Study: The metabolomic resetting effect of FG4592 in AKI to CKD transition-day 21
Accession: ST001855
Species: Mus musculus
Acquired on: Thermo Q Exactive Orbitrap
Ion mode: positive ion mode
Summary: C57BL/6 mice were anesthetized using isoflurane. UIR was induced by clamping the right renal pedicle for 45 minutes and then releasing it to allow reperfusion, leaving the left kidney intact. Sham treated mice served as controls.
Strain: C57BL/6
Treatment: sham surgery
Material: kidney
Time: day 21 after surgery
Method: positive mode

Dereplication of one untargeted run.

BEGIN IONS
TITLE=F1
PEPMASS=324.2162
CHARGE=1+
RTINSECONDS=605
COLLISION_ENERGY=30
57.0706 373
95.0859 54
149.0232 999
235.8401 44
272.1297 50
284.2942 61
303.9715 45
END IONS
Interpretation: Likely formula C18H26O4 ([M+NH4]+, ion C18H30NO4+). Likely class: Benzene and substituted derivatives.
Fragment ions: m/z 149.0232 C8H5O3+ (loss of C10H25NO); m/z 95.0859 C7H11+; m/z 57.0706 C4H9+

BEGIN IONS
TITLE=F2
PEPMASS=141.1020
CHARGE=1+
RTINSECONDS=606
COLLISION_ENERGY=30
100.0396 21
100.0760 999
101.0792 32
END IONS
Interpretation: The ion is C7H13N2O+.
Fragment ions: m/z 100.0760 C5H10NO+ (loss of C2H3N)

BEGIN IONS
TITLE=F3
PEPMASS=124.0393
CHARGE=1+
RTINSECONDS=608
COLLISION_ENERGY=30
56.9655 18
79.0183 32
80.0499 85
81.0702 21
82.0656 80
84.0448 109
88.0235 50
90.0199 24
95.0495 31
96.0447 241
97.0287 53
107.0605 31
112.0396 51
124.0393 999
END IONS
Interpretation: The ion is C6H6NO2+.
Chance of each structure for C6H5NO2 [M+H]+: 0.30 nicotinic acid, O=C(O)c1cccnc1; 0.70 something else
Fragment ions: m/z 124.0393 C6H6NO2+ (precursor); m/z 97.0287 C5H5O2+ (loss of HCN); m/z 96.0447 C5H6NO+ (loss of CO); m/z 80.0499 C5H6N+ (loss of CO2); m/z 79.0183 C5H3O+ (loss of CH3NO)

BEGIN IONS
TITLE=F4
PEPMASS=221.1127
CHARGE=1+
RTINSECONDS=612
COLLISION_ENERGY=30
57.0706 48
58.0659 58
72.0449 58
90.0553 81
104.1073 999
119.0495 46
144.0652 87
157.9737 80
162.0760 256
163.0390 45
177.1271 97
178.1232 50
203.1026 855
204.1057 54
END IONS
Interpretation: Likely formula C8H16N2O5 ([M+H]+, ion C8H17N2O5+).
Chance of each structure for C8H16N2O5 [M+H]+: 0.08 5-amino-2-(2,3-dihydroxypropylamino)-5-oxopentanoic acid, NC(=O)CCC(NCC(O)CO)C(=O)O; 0.06 CC(NC(CCC(N)=O)C(=O)O)C(O)O; 0.86 something else
Fragment ions: m/z 203.1026 C8H15N2O4+ (loss of H2O); m/z 162.0760 C6H12NO4+ (loss of C2H5NO); m/z 144.0652 C6H10NO3+ (loss of C2H7NO2); m/z 104.1073 C5H14NO+ (loss of C3H3NO4); m/z 90.0553 C3H8NO2+ (loss of C5H9NO3); m/z 72.0449 C3H6NO+ (loss of C5H11NO4); m/z 58.0659 C3H8N+ (loss of C5H9NO5); m/z 57.0706 C4H9+ (loss of C4H8N2O5)

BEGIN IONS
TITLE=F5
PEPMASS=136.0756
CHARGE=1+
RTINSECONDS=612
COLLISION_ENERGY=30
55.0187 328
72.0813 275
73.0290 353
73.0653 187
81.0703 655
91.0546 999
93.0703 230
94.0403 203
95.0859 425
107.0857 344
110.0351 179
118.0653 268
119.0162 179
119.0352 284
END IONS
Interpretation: The ion is C8H10NO+.
Fragment ions: m/z 118.0653 C8H8N+ (loss of H2O); m/z 93.0703 C7H9+ (loss of HNCO); m/z 91.0546 C7H7+ (loss of CH3NO); m/z 81.0703 C6H9+ (loss of C2HNO); m/z 55.0187 C3H3O+ (loss of C5H7N)

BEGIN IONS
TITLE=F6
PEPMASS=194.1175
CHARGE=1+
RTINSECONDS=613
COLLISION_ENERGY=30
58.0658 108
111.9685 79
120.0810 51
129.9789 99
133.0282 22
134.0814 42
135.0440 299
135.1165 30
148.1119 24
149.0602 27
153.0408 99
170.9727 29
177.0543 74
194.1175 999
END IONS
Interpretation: The ion is C11H16NO2+.
Fragment ions: m/z 194.1175 C11H16NO2+ (precursor); m/z 149.0602 C9H9O2+ (loss of C2H7N); m/z 148.1119 C10H14N+ (loss of CH2O2); m/z 135.1165 C10H15+ (loss of CHNO2); m/z 135.0440 C8H7O2+ (loss of C3H9N); m/z 120.0810 C8H10N+ (loss of C3H6O2); m/z 58.0658 C3H8N+ (loss of C8H8O2)

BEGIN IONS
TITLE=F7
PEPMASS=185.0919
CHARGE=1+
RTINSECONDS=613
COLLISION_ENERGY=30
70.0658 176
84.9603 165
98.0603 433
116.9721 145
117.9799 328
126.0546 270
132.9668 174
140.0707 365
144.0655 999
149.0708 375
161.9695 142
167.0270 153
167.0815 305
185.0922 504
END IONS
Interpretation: The ion is C8H13N2O3+.
Fragment ions: m/z 185.0922 C8H13N2O3+ (precursor); m/z 167.0815 C8H11N2O2+ (loss of H2O); m/z 149.0708 C8H9N2O+ (loss of 2 H2O); m/z 144.0655 C6H10NO3+ (loss of C2H3N); m/z 140.0707 C7H10NO2+ (loss of CH3NO); m/z 126.0546 C6H8NO2+ (loss of C2H5NO); m/z 98.0603 C5H8NO+ (loss of C3H5NO2); m/z 70.0658 C4H8N+ (loss of C4H5NO3)

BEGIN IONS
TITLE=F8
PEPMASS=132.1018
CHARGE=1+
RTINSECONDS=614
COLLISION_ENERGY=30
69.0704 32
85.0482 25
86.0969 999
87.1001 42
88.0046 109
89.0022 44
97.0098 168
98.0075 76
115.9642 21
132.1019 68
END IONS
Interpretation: Likely formula C6H13NO2 ([M+H]+, ion C6H14NO2+). Likely class: Carboxylic acids and derivatives.
Chance of each structure for C6H13NO2 [M+H]+: 0.13 Leucine, CC(C)CC(N)C(=O)O; 0.06 Isoleucine, CCC(C)C(N)C(=O)O; 0.04 Norleucine, CCCCC(N)C(=O)O; 0.77 something else
Fragment ions: m/z 132.1019 C6H14NO2+ (precursor); m/z 86.0969 C5H12N+ (loss of CH2O2)

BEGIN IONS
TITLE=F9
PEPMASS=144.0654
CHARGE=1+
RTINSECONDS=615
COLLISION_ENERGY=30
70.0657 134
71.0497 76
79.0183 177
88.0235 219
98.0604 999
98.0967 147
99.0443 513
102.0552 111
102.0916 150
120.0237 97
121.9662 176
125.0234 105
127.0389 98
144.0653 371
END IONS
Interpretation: The ion is C6H10NO3+. May be an in-source fragment.
Fragment ions: m/z 144.0653 C6H10NO3+ (precursor); m/z 127.0389 C6H7O3+ (loss of NH3); m/z 102.0552 C4H8NO2+ (loss of C2H2O); m/z 99.0443 C5H7O2+ (loss of CH3NO); m/z 98.0604 C5H8NO+ (loss of CH2O2); m/z 79.0183 C5H3O+ (loss of CH7NO2); m/z 71.0497 C4H7O+ (loss of C2H3NO2); m/z 70.0657 C4H8N+ (loss of C2H2O3)

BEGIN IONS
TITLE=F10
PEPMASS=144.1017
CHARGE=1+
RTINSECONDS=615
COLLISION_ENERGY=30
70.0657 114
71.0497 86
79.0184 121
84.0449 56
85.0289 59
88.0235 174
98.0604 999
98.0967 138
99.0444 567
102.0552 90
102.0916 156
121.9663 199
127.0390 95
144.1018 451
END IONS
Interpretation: The ion is C7H14NO2+.
Fragment ions: m/z 144.1018 C7H14NO2+ (precursor); m/z 102.0916 C5H12NO+ (loss of C2H2O); m/z 102.0552 C4H8NO2+ (loss of C3H6); m/z 99.0444 C5H7O2+ (loss of C2H7N); m/z 98.0967 C6H12N+ (loss of CH2O2); m/z 98.0604 C5H8NO+ (loss of C2H6O); m/z 85.0289 C4H5O2+ (loss of C3H9N); m/z 84.0449 C4H6NO+ (loss of C3H8O); m/z 79.0184 C5H3O+ (loss of C2H11NO); m/z 71.0497 C4H7O+ (loss of C3H7NO); m/z 70.0657 C4H8N+ (loss of C3H6O2)

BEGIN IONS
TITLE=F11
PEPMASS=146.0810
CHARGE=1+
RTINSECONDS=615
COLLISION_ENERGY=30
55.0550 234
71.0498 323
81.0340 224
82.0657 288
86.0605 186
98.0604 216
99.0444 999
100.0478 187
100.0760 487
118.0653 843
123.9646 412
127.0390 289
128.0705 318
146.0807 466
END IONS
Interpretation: The ion is C6H12NO3+.
Fragment ions: m/z 146.0807 C6H12NO3+ (precursor); m/z 128.0705 C6H10NO2+ (loss of H2O); m/z 100.0760 C5H10NO+ (loss of CH2O2); m/z 99.0444 C5H7O2+ (loss of CH5NO); m/z 98.0604 C5H8NO+ (loss of CH4O2); m/z 86.0605 C4H8NO+ (loss of C2H4O2); m/z 82.0657 C5H8N+ (loss of CH2O2 + H2O); m/z 81.0340 C5H5O+ (loss of CH7NO2); m/z 71.0498 C4H7O+ (loss of C2H5NO2); m/z 55.0550 C4H7+ (loss of C2H5NO3)

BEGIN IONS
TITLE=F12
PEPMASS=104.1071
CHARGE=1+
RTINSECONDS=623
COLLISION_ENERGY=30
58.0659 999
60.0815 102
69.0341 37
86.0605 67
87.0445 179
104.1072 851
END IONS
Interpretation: The ion is C5H14NO+. Likely class: Organonitrogen compounds.
Fragment ions: m/z 104.1072 C5H14NO+ (precursor); m/z 60.0815 C3H10N+ (loss of C2H4O); m/z 58.0659 C3H8N+ (loss of C2H6O)

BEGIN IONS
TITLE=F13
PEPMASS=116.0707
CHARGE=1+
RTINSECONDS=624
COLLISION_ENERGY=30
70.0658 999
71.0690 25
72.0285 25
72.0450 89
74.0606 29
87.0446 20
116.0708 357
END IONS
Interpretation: The ion is C5H10NO2+. Likely class: Carboxylic acids and derivatives. May be an in-source fragment.
Fragment ions: m/z 116.0708 C5H10NO2+ (precursor); m/z 72.0450 C3H6NO+ (loss of C2H4O); m/z 70.0658 C4H8N+ (loss of CH2O2)

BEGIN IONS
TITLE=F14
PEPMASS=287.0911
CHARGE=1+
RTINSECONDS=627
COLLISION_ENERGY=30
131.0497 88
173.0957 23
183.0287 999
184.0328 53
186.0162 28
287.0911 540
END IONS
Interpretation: Likely formula C16H14O5 ([M+H]+, ion C16H15O5+).
Fragment ions: m/z 287.0911 C16H15O5+ (precursor); m/z 183.0287 C8H7O5+ (loss of C8H8); m/z 131.0497 C9H7O+ (loss of C7H8O4)

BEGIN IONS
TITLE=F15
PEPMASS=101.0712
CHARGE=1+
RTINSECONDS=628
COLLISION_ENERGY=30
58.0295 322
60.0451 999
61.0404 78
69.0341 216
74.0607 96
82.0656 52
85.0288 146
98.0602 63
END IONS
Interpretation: The ion is C4H9N2O+.
Fragment ions: m/z 74.0607 C3H8NO+ (loss of HCN); m/z 60.0451 C2H6NO+ (loss of C2H3N); m/z 58.0295 C2H4NO+ (loss of C2H5N)

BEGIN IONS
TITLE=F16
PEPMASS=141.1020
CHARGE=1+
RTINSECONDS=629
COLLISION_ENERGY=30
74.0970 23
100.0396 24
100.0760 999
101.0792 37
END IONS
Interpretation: The ion is C7H13N2O+.
Fragment ions: m/z 100.0760 C5H10NO+ (loss of C2H3N)

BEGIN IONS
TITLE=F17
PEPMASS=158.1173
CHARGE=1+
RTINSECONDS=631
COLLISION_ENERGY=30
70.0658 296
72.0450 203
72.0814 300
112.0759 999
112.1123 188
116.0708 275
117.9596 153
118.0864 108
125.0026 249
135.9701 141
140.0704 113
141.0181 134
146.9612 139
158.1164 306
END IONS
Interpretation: Likely formula C8H15NO2 ([M+H]+, ion C8H16NO2+).
Fragment ions: m/z 158.1164 C8H16NO2+ (precursor); m/z 118.0864 C5H12NO2+ (loss of C3H4); m/z 116.0708 C5H10NO2+ (loss of C3H6); m/z 112.1123 C7H14N+ (loss of CH2O2); m/z 112.0759 C6H10NO+ (loss of C2H6O); m/z 72.0814 C4H10N+ (loss of C4H6O2); m/z 72.0450 C3H6NO+ (loss of C5H10O); m/z 70.0658 C4H8N+ (loss of C4H8O2)

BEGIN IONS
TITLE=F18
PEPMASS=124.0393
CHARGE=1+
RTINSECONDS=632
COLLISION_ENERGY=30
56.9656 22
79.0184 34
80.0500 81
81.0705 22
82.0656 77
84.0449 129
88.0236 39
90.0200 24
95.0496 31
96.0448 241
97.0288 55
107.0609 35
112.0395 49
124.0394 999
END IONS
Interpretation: The ion is C6H6NO2+.
Chance of each structure for C6H5NO2 [M+H]+: 0.30 nicotinic acid, O=C(O)c1cccnc1; 0.70 something else
Fragment ions: m/z 124.0394 C6H6NO2+ (precursor); m/z 97.0288 C5H5O2+ (loss of HCN); m/z 96.0448 C5H6NO+ (loss of CO); m/z 80.0500 C5H6N+ (loss of CO2); m/z 79.0184 C5H3O+ (loss of CH3NO)

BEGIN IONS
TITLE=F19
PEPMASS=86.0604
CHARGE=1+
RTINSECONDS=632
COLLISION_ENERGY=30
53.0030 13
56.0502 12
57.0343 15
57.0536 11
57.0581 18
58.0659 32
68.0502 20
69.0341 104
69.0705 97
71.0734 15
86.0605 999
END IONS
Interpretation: Likely formula C4H7NO ([M+H]+, ion C4H8NO+).
Chance of each structure: 0.12 2-Pyrrolidinone, OC1=NCCC1 as [M+H]+; 0.04 gamma-Aminobutyric acid, NCCCC(=O)O as [M+H-H2O]+; 0.84 something else
Fragment ions: m/z 86.0605 C4H8NO+ (precursor); m/z 69.0341 C4H5O+ (loss of NH3); m/z 68.0502 C4H6N+ (loss of H2O); m/z 58.0659 C3H8N+ (loss of CO); m/z 57.0343 C3H5O+ (loss of CH3N); m/z 56.0502 C3H6N+ (loss of CH2O)

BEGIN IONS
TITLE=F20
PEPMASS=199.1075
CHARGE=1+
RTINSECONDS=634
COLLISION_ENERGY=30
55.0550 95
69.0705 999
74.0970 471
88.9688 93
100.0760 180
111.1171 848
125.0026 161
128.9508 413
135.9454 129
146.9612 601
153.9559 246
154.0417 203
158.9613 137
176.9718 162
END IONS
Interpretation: The ion is C9H15N2O3+.
Fragment ions: m/z 111.1171 C8H15+ (loss of CN2O3); m/z 100.0760 C5H10NO+ (loss of C4H5NO2); m/z 74.0970 C4H12N+ (loss of C5H3NO3); m/z 69.0705 C5H9+ (loss of C4H6N2O3); m/z 55.0550 C4H7+ (loss of C5H8N2O3)

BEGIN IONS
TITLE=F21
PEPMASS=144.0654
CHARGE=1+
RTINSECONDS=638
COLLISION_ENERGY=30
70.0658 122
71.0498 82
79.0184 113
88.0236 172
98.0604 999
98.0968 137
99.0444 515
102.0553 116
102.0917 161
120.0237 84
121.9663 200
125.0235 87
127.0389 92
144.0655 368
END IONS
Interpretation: The ion is C6H10NO3+. May be an in-source fragment.
Fragment ions: m/z 144.0655 C6H10NO3+ (precursor); m/z 127.0389 C6H7O3+ (loss of NH3); m/z 102.0553 C4H8NO2+ (loss of C2H2O); m/z 99.0444 C5H7O2+ (loss of CH3NO); m/z 98.0604 C5H8NO+ (loss of CH2O2); m/z 79.0184 C5H3O+ (loss of CH7NO2); m/z 71.0498 C4H7O+ (loss of C2H3NO2); m/z 70.0658 C4H8N+ (loss of C2H2O3)

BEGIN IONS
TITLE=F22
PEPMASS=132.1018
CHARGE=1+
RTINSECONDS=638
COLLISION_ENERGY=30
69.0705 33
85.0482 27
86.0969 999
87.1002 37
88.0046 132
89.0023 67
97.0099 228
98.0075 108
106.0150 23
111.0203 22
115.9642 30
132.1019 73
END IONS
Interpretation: Likely formula C6H13NO2 ([M+H]+, ion C6H14NO2+). Likely class: Carboxylic acids and derivatives.
Chance of each structure for C6H13NO2 [M+H]+: 0.13 Leucine, CC(C)CC(N)C(=O)O; 0.06 Isoleucine, CCC(C)C(N)C(=O)O; 0.04 Norleucine, CCCCC(N)C(=O)O; 0.77 something else
Fragment ions: m/z 132.1019 C6H14NO2+ (precursor); m/z 86.0969 C5H12N+ (loss of CH2O2)

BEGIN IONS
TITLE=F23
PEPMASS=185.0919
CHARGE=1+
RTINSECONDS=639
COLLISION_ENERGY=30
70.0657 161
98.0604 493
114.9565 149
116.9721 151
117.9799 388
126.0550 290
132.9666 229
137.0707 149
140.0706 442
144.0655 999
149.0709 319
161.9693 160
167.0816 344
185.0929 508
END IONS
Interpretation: The ion is C8H13N2O3+.
Fragment ions: m/z 185.0929 C8H13N2O3+ (precursor); m/z 167.0816 C8H11N2O2+ (loss of H2O); m/z 149.0709 C8H9N2O+ (loss of 2 H2O); m/z 144.0655 C6H10NO3+ (loss of C2H3N); m/z 140.0706 C7H10NO2+ (loss of CH3NO); m/z 137.0707 C7H9N2O+ (loss of CH4O2); m/z 126.0550 C6H8NO2+ (loss of C2H5NO); m/z 98.0604 C5H8NO+ (loss of C3H5NO2); m/z 70.0657 C4H8N+ (loss of C4H5NO3)

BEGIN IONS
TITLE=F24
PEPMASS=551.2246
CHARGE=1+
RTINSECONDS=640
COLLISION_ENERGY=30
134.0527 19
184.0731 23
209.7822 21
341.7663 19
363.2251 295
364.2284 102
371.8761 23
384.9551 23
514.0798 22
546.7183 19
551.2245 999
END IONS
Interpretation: No confident match or formula.

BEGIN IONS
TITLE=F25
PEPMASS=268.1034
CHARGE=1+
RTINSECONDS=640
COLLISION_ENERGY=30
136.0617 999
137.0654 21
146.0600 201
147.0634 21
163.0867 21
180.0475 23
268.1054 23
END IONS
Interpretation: The ion is C10H14N5O4+. Likely class: Purine nucleosides.
Chance of each structure for C10H13N5O4 [M+H]+: 0.29 Adenosine, Nc1ncnc2c1ncn2C1OC(CO)C(O)C1O; 0.04 2-(hydroxymethyl)-5-(2-imino-1H-purin-9-yl)oxolane-3,4-diol, N=c1nc2c(c[nH]1)ncn2C1OC(CO)C(O)C1O; 0.67 something else
Fragment ions: m/z 268.1054 C10H14N5O4+ (precursor); m/z 136.0617 C5H6N5+ (loss of C5H8O4)

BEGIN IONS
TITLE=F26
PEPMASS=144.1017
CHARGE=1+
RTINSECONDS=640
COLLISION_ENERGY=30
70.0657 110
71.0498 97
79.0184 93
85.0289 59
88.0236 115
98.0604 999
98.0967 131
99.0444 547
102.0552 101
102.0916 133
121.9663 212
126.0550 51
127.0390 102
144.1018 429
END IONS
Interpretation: The ion is C7H14NO2+.
Fragment ions: m/z 144.1018 C7H14NO2+ (precursor); m/z 102.0916 C5H12NO+ (loss of C2H2O); m/z 102.0552 C4H8NO2+ (loss of C3H6); m/z 99.0444 C5H7O2+ (loss of C2H7N); m/z 98.0967 C6H12N+ (loss of CH2O2); m/z 98.0604 C5H8NO+ (loss of C2H6O); m/z 85.0289 C4H5O2+ (loss of C3H9N); m/z 79.0184 C5H3O+ (loss of C2H11NO); m/z 71.0498 C4H7O+ (loss of C3H7NO); m/z 70.0657 C4H8N+ (loss of C3H6O2)

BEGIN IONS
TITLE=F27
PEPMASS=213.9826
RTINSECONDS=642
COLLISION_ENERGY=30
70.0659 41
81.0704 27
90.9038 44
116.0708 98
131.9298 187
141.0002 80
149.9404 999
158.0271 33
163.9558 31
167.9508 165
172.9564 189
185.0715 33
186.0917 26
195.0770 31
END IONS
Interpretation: Unassigned.

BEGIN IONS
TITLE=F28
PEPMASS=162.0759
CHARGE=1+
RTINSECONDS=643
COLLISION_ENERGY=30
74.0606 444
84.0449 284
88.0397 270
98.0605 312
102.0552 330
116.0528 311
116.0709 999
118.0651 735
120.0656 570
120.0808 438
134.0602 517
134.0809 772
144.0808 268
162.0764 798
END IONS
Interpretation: Likely formula C6H11NO4 ([M+H]+, ion C6H12NO4+). Likely class: Carboxylic acids and derivatives.
Fragment ions: m/z 162.0764 C6H12NO4+ (precursor); m/z 134.0809 C5H12NO3+ (loss of CO); m/z 120.0656 C4H10NO3+ (loss of C2H2O); m/z 116.0709 C5H10NO2+ (loss of CH2O2); m/z 102.0552 C4H8NO2+ (loss of C2H4O2); m/z 98.0605 C5H8NO+ (loss of CH2O2 + H2O); m/z 88.0397 C3H6NO2+ (loss of C3H6O2); m/z 84.0449 C4H6NO+ (loss of C2H6O3); m/z 74.0606 C3H8NO+ (loss of C3H4O3)

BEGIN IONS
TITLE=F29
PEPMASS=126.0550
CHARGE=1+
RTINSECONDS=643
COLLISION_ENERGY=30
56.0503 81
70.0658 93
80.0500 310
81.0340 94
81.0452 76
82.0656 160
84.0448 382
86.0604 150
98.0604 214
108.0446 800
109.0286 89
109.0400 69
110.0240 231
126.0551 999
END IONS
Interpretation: The ion is C6H8NO2+.
Fragment ions: m/z 126.0551 C6H8NO2+ (precursor); m/z 110.0240 C5H4NO2+ (loss of CH4); m/z 109.0286 C6H5O2+ (loss of NH3); m/z 108.0446 C6H6NO+ (loss of H2O); m/z 98.0604 C5H8NO+ (loss of CO); m/z 84.0448 C4H6NO+ (loss of C2H2O); m/z 82.0656 C5H8N+ (loss of CO2); m/z 81.0340 C5H5O+ (loss of CH3NO); m/z 80.0500 C5H6N+ (loss of CH2O2); m/z 70.0658 C4H8N+ (loss of C2O2); m/z 56.0503 C3H6N+ (loss of C3H2O2)

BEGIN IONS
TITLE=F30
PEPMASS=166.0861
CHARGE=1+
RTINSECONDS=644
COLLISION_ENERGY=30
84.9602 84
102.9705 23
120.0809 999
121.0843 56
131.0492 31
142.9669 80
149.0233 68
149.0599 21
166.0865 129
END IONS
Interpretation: The ion is C9H12NO2+. Likely class: Carboxylic acids and derivatives.
Fragment ions: m/z 166.0865 C9H12NO2+ (precursor); m/z 120.0809 C8H10N+ (loss of CH2O2)

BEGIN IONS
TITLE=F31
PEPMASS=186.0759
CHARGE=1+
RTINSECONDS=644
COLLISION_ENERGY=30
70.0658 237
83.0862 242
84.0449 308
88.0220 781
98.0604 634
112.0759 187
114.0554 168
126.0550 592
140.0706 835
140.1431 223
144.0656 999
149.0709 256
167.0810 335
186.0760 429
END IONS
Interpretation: The ion is C8H12NO4+.
Fragment ions: m/z 186.0760 C8H12NO4+ (precursor); m/z 144.0656 C6H10NO3+ (loss of C2H2O); m/z 140.0706 C7H10NO2+ (loss of CH2O2); m/z 126.0550 C6H8NO2+ (loss of C2H4O2); m/z 114.0554 C5H8NO2+ (loss of C3H4O2); m/z 112.0759 C6H10NO+ (loss of C2H2O3); m/z 98.0604 C5H8NO+ (loss of C3H4O3); m/z 84.0449 C4H6NO+ (loss of C4H6O3); m/z 83.0862 C6H11+ (loss of C2HNO4); m/z 70.0658 C4H8N+ (loss of C4H4O4)

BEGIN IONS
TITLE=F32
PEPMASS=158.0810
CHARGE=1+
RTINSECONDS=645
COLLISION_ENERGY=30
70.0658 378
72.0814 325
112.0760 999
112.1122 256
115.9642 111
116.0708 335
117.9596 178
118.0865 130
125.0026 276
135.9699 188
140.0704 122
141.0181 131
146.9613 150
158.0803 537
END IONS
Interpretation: The ion is C7H12NO3+. Likely class: Carboxylic acids and derivatives.
Chance of each structure for C7H11NO3 [M+H]+: 0.11 N-acetylproline, CC(=O)N1CCCC1C(=O)O; 0.89 something else
Fragment ions: m/z 158.0803 C7H12NO3+ (precursor); m/z 140.0704 C7H10NO2+ (loss of H2O); m/z 116.0708 C5H10NO2+ (loss of C2H2O); m/z 112.0760 C6H10NO+ (loss of CH2O2); m/z 72.0814 C4H10N+ (loss of C3H2O3); m/z 70.0658 C4H8N+ (loss of C3H4O3)

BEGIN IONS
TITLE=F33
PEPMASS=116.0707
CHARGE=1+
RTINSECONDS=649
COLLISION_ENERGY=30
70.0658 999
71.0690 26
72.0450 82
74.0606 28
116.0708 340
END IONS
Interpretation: The ion is C5H10NO2+. Likely class: Carboxylic acids and derivatives. May be an in-source fragment. Co-elutes with F32, which gives this ion as a fragment: possibly formed in the source.
Fragment ions: m/z 116.0708 C5H10NO2+ (precursor); m/z 72.0450 C3H6NO+ (loss of C2H4O); m/z 70.0658 C4H8N+ (loss of CH2O2)
